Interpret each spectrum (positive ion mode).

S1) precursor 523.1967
81.0699:8[C6H9+] 95.0856:9[C7H11+] 105.0700:3 123.0442:4[C7H7O2+] 123.0805:13[C8H11O+] 151.0390:8[C8H7O3+] 165.0547:2 167.0340:7[C8H7O4+] 177.0548:4 181.0496:2 189.0546:3 191.0703:18[C11H11O3+] 193.0496:19[C10H9O4+] 195.0289:4[C9H7O5+] 205.0496:11[C11H9O4+] 217.0497:10[C12H9O4+] 227.1066:4 233.0809:100[C13H13O4+] 234.0843:7 243.0653:12[C14H11O4+] 245.1174:5[C15H17O3+] 255.1020:4[C16H15O3+] 271.0607:3 271.1329:11[C17H19O3+] 273.1122:25[C16H17O4+] 283.0600:3 291.1227:10[C16H19O5+] 295.1328:3 313.1434:35[C19H21O4+] 314.1465:4 355.1539:28[C21H23O5+] 356.1571:3 481.1873:4 505.1127:3 505.1847:11[C29H29O8+ loss of H2O] 523.1965:53[C29H31O9+ (precursor)]
What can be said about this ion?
Composition C29H31O9+; not identified further. Estimated probability 0.98. RT 4.8 min.

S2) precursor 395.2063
71.0493:2 95.0856:4[C7H11+] 99.0441:2 107.0855:2 109.1012:6[C8H13+] 111.0805:4[C7H11O+] 121.0648:7[C8H9O+] 121.1011:2 123.0441:2 123.0804:4[C8H11O+] 137.0962:9[C9H13O+] 141.0547:2 149.0961:12[C10H13O+] 153.0546:62[C8H9O3+] 154.0580:3 163.1117:2 165.1276:2 167.1067:2 177.0910:5[C11H13O2+] 191.1068:5[C12H15O2+] 195.1016:2 207.1380:8[C13H19O2+] 219.1377:2 233.1172:2 243.1382:1 247.1329:11[C15H19O3+] 261.1485:6[C16H21O3+] 263.1271:1 275.1279:59[C16H19O4+] 276.1310:7 277.1432:1 289.1433:5[C17H21O4+] 307.1538:1 359.1850:3[C21H27O5+ loss of 2 H2O] 377.0759:4 395.2061:100[C21H31O7+ (precursor)]
What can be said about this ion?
Likely formula C21H30O7 ([M+H]+, ion C21H31O7+). Estimated probability 0.93. RT 4.7 min.
Structure candidates for C21H30O7 [M+H]+, most likely first: Emerone C, Cc1oc(=O)c2c(c1C)OC1(C)C(C2)C(C)C(C)(O)OC1C(O)C(=O)C(C)C: 38%; something else: 62%

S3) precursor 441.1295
67.0544:3 69.0700:3 70.0653:4[C4H8N+] 81.0700:7[C6H9+] 85.0648:5[C5H9O+] 95.0492:3 95.0855:6[C7H11+] 96.0444:4 99.0805:5[C6H11O+] 107.0855:4 109.1014:3 111.0804:3 113.0597:3 114.0550:5[C5H8NO2+] 121.1010:4 123.0811:3 142.0264:9 173.0963:3 280.0602:4 281.1545:5[C19H21O2+] 282.0761:17[C16H12NO4+] 326.0658:29[C17H12NO6+] 327.0700:3 344.0764:29[C17H14NO7+ loss of C5H7NO] 345.0798:4 377.1132:100[C21H17N2O5+ loss of CH2O2 + H2O] 378.1162:15 395.1235:56[C21H19N2O6+ loss of CH2O2] 396.1269:8 399.2137:6 404.2141:4 405.2376:5 423.1190:35[C22H19N2O7+ loss of H2O] 423.2468:13 424.1225:5 441.1307:55[C22H21N2O8+ (precursor)]
Annotation?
Likely formula C22H20N2O8 ([M+H]+, ion C22H21N2O8+). Estimated probability 0.78. RT 4.8 min.

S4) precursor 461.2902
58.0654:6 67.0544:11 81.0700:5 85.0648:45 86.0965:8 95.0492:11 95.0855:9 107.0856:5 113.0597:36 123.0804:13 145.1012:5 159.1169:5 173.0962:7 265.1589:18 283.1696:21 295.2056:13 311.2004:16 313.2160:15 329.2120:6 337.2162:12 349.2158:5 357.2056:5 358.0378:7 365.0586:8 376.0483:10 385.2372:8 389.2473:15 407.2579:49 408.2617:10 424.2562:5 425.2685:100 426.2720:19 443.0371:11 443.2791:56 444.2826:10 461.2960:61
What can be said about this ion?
Unknown. RT 4.9 min.

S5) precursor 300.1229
95.0856:2 132.0808:3 158.0601:33[C10H8NO+] 176.0706:100[C10H10NO2+] 177.0742:6 259.0602:76 260.0635:7 282.1125:20[C17H16NO3+ loss of H2O] 300.1241:6[C17H18NO4+ (precursor)]
Which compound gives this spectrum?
Likely formula C17H17NO4 ([M+H]+, ion C17H18NO4+). Estimated probability 0.91. RT 4.8 min.

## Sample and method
Sample origin: Alternaria
Acquired on: Q Exactive
Time: 3 weeks
Extract: ethyl acetate
Material: fungal culture extract
Method: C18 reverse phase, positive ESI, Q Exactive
Title: Chemical and Genetic Fungal Diversity
Tags: LCMS, ALTERNARIA
